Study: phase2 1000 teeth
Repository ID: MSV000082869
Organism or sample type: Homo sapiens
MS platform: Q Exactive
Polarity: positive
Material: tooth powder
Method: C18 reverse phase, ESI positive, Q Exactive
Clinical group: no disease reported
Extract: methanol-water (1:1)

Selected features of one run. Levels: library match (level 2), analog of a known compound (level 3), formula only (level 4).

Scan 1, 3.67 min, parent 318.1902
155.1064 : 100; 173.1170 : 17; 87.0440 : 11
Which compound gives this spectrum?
Best ion formula, uncertain: C15H28NO6+. Confidence 0.89.
Peak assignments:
- m/z 87.0440 C4H7O2+
- m/z 155.1064 C9H15O2+
- m/z 173.1170 C9H17O3+

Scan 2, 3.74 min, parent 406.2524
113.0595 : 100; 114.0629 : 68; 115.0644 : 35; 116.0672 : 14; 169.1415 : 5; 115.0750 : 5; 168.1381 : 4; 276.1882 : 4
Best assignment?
Not annotated.

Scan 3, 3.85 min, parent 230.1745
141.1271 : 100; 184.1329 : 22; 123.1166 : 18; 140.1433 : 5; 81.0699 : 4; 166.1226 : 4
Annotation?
C12H24NO3+; most likely C12H23NO3 as [M+H]+. No structure assigned. Confidence 0.88.
Peak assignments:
- m/z 123.1166 C9H15+
- m/z 140.1433 C9H18N+ (C3H6O3 lost)
- m/z 141.1271 C9H17O+ (C3H7NO2 lost)
- m/z 184.1329 C10H18NO2+ (C2H6O lost)

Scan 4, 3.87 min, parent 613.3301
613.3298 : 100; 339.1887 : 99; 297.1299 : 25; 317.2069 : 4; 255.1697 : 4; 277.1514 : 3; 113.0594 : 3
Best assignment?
Not annotated.

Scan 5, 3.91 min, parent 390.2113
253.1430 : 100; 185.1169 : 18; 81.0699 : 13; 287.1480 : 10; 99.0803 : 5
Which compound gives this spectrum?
C18H32NO8+; most likely C18H28O8 as [M+NH4]+. No structure assigned. Likely class: Carboxylic acids and derivatives. Confidence 0.99.
Peak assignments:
- m/z 81.0699 C6H9+
- m/z 99.0803 C6H11O+
- m/z 185.1169 C10H17O3+
- m/z 253.1430 C14H21O4+
- m/z 287.1480 C14H23O6+

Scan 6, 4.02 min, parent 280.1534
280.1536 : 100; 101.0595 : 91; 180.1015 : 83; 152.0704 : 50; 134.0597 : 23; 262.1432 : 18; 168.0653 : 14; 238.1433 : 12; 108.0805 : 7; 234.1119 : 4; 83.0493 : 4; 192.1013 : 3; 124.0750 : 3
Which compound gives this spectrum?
Ion formula C15H22NO4+; adduct and structure open. Confidence 0.99.
Peak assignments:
- m/z 83.0493 C5H7O+
- m/z 101.0595 C5H9O2+
- m/z 108.0805 C7H10N+
- m/z 134.0597 C8H8NO+
- m/z 152.0704 C8H10NO2+
- m/z 168.0653 C8H10NO3+
- m/z 180.1015 C10H14NO2+
- m/z 234.1119 C13H16NO3+ (C2H6O lost)
- m/z 238.1433 C13H20NO3+ (C2H2O lost)
- m/z 262.1432 C15H20NO3+ (H2O lost)
- m/z 280.1536 C15H22NO4+ (precursor)

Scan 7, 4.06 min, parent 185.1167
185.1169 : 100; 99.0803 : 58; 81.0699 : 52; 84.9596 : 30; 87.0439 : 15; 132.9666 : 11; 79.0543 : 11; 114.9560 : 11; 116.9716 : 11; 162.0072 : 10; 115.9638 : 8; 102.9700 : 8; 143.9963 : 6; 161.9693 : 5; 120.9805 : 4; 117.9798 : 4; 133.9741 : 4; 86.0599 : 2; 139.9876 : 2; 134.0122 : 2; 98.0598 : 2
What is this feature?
Ion formula C10H17O3+; adduct and structure open. Confidence 0.98.
Peak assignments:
- m/z 79.0543 C6H7+
- m/z 81.0699 C6H9+
- m/z 87.0439 C4H7O2+ (C6H10O lost)
- m/z 99.0803 C6H11O+ (C4H6O2 lost)
- m/z 185.1169 C10H17O3+ (precursor)

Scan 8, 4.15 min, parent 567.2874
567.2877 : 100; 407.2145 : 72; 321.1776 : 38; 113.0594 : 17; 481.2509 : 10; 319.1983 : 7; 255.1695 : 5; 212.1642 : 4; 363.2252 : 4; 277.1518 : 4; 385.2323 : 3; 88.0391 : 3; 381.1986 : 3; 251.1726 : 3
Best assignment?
Unknown.

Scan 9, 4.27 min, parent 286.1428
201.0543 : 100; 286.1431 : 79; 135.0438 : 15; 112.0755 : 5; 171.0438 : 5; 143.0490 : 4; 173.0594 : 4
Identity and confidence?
Putatively Piperine (C17H19NO3, [M+H]+): C1CCN(C(=O)C=CC=Cc2ccc3c(c2)OCO3)CC1.
Peak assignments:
- m/z 112.0755 C6H10NO+
- m/z 135.0438 C8H7O2+
- m/z 143.0490 C10H7O+
- m/z 171.0438 C11H7O2+
- m/z 173.0594 C11H9O2+
- m/z 201.0543 C12H9O3+ (C5H11N lost)
- m/z 286.1431 C17H20NO3+ (precursor)

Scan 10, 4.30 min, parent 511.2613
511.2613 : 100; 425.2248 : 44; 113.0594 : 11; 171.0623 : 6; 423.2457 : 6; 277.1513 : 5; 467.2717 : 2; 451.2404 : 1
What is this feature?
Unassigned.

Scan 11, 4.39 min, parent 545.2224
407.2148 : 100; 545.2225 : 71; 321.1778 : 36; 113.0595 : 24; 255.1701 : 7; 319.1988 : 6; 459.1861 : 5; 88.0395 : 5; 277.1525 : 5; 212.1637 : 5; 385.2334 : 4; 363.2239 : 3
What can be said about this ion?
Unknown.

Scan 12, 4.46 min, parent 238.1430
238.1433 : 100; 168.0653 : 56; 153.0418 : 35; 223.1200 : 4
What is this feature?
C13H20NO3+; most likely C13H19NO3 as [M+H]+. No structure assigned. Likely class: Benzene and substituted derivatives. Confidence 0.92.
Peak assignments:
- m/z 153.0418 C7H7NO3+•
- m/z 168.0653 C8H10NO3+ (C5H10 lost)
- m/z 238.1433 C13H20NO3+ (precursor)

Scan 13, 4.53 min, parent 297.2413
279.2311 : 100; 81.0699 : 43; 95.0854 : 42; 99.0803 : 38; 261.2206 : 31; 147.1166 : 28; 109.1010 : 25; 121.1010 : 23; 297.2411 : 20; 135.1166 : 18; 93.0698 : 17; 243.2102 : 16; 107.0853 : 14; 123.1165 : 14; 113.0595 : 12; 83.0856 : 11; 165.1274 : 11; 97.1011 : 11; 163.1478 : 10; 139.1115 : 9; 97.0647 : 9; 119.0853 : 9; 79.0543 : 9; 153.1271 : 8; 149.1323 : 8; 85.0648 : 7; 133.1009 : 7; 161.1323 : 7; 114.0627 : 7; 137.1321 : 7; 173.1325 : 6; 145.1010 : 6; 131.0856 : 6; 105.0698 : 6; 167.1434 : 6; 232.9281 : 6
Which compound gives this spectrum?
Ion formula C18H33O3+; adduct and structure open. Confidence 1.00.
Peak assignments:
- m/z 79.0543 C6H7+
- m/z 81.0699 C6H9+
- m/z 83.0856 C6H11+
- m/z 85.0648 C5H9O+
- m/z 93.0698 C7H9+
- m/z 95.0854 C7H11+
- m/z 97.0647 C6H9O+
- m/z 97.1011 C7H13+
- m/z 99.0803 C6H11O+
- m/z 105.0698 C8H9+
- m/z 107.0853 C8H11+
- m/z 109.1010 C8H13+
- m/z 113.0595 C6H9O2+
- m/z 119.0853 C9H11+
- m/z 121.1010 C9H13+
- m/z 123.1165 C9H15+
- m/z 131.0856 C10H11+
- m/z 133.1009 C10H13+
- m/z 135.1166 C10H15+
- m/z 137.1321 C10H17+
- m/z 139.1115 C9H15O+
- m/z 145.1010 C11H13+
- m/z 147.1166 C11H15+
- m/z 149.1323 C11H17+
- m/z 153.1271 C10H17O+
- m/z 161.1323 C12H17+
- m/z 163.1478 C12H19+
- m/z 165.1274 C11H17O+
- m/z 167.1434 C11H19O+
- m/z 243.2102 C18H27+ (3 H2O lost)
- m/z 261.2206 C18H29O+ (2 H2O lost)
- m/z 279.2311 C18H31O2+ (H2O lost)
- m/z 297.2411 C18H33O3+ (precursor)

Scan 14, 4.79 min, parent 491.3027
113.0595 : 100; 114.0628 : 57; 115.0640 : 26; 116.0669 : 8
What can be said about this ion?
Unassigned.

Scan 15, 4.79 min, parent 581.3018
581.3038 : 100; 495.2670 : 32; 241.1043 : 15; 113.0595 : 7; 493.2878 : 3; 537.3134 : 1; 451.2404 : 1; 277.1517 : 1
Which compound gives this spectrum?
Not annotated.

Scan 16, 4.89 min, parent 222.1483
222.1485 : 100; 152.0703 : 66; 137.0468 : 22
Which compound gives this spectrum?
Ion formula C13H20NO2+; adduct and structure open. Likely class: Benzene and substituted derivatives. Confidence 1.00.
Peak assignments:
- m/z 137.0468 C7H7NO2+•
- m/z 152.0703 C8H10NO2+ (C5H10 lost)
- m/z 222.1485 C13H20NO2+ (precursor)

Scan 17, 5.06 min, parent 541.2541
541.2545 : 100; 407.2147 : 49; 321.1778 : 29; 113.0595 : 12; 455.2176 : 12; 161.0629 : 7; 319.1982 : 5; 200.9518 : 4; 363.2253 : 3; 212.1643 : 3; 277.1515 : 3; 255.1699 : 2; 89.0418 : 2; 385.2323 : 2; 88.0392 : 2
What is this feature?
No annotation.

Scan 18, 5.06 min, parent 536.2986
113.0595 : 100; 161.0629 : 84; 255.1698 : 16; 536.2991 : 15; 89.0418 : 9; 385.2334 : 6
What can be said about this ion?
Not annotated.
